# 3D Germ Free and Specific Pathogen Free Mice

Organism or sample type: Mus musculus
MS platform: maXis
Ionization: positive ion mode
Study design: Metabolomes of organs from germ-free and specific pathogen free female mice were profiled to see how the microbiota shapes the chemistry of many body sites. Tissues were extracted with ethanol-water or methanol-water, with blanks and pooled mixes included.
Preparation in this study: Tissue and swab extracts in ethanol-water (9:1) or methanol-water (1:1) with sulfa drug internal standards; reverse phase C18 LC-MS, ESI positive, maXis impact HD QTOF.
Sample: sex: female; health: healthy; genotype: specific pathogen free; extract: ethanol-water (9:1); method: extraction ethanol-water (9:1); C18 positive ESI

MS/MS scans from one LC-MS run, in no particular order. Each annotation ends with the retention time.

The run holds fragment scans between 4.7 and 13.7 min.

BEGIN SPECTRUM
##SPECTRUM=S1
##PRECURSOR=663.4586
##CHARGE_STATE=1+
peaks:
161.0063 (94) "C3H6NaO6+"
164.9345 (73)
184.0917 (84)
296.0247 (76)
325.2139 (242) "C20H30NaO2+"
326.2236 (111)
340.2575 (77)
341.2152 (100)
343.2232 (999) "C20H32NaO3+"
344.2261 (373)
344.2802 (95)
345.2449 (93)
347.2230 (81) "C21H31O4+"
359.1811 (77)
365.1394 (83)
365.1637 (101)
435.1516 (88)
496.2786 (78)
611.1843 (93)
661.4280 (74)
661.4741 (81)
661.5712 (88)
END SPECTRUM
The ion is C40H64NaO6+. Elutes at 7.3 min.

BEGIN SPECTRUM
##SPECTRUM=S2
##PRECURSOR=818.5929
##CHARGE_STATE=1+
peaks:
86.0943 (157)
125.0982 (150)
131.0890 (155)
137.1384 (162)
151.0065 (147)
156.9185 (162)
179.1784 (182) "C13H23+"
184.0713 (999)
221.1454 (145)
229.0905 (145)
267.2770 (152)
308.1823 (175)
339.2951 (145)
355.2285 (147) "C23H31O3+"
387.0055 (145)
410.3732 (157)
438.2045 (160)
604.8022 (167)
633.5856 (430) "C41H77O4+"
634.5859 (604) "C37H81NO4P+"
634.6547 (157)
777.0394 (162)
END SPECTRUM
Fragments are those of a phosphatidylserine. Mass fits PS 38:1, C44H84NO10P, as [M+H]+. Elutes at 6.7 min.

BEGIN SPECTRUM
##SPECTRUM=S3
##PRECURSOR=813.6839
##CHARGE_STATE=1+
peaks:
47.9089 (83)
65.0479 (78)
164.1770 (78)
164.9267 (86)
165.1540 (68)
184.0741 (999) "C5H15NO4P+"
185.0783 (150)
280.7907 (80)
295.1633 (80)
320.2289 (95)
342.2108 (68)
352.3047 (77)
367.8217 (72)
380.3125 (72)
385.8801 (101)
421.3423 (72)
445.2693 (68)
568.0583 (87)
621.3741 (68)
631.5537 (70) "C36H76N2O4P+"
633.5757 (138)
714.3463 (89)
END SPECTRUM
[M+H]+ of SM 42:2;O2, C47H93N2O6P (rule-based lipid annotation). Elutes at 7.0 min.

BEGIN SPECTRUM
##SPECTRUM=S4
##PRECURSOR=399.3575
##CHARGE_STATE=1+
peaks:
109.1010 (44) "C8H13+"
110.1046 (46)
111.1185 (40)
115.0779 (55)
121.1021 (47) "C9H13+"
123.1164 (61) "C9H15+"
149.0203 (40)
167.0064 (55)
203.7591 (42)
213.0592 (47)
231.0023 (51)
239.2437 (52)
252.7995 (52)
263.7662 (36)
289.1498 (36)
292.2713 (51)
296.2575 (60) "C18H34NO2+"
296.2950 (999) "C19H38NO+"
297.2993 (328)
339.0891 (50)
353.1041 (55)
387.2603 (41)
END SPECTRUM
Likely formula C23H46N2O3 ([M+H]+, ion C23H47N2O3+). Class: Carboxylic acids and derivatives. Elutes at 6.7 min.
Ranked candidates for C23H46N2O3 [M+H]+: pendecamaine, CCCCCCCCCCCCCCCC(=O)NCCC[N+](C)(C)CC(=O)[O-] 50% | other 50%

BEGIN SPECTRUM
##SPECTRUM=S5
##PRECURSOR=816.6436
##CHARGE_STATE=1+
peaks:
86.0979 (88)
183.8974 (85)
184.0742 (999) "C5H15NO4P+"
185.0879 (86)
186.0759 (72)
222.8631 (68)
259.1788 (81)
265.2517 (79) "C18H33O+"
274.0973 (73)
339.2803 (68)
341.3048 (156) "C21H41O3+"
367.3108 (73)
516.8710 (77)
559.9005 (72)
570.4197 (73)
632.5728 (77)
633.5762 (266)
633.6504 (78) "C43H85O2+"
634.5829 (85)
635.5771 (184)
668.5319 (71)
816.6389 (71) "C46H91NO8P+ precursor"
END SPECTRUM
[M+H]+ of PC 38:1, C46H90NO8P (rule-based lipid annotation). Elutes at 7.6 min.
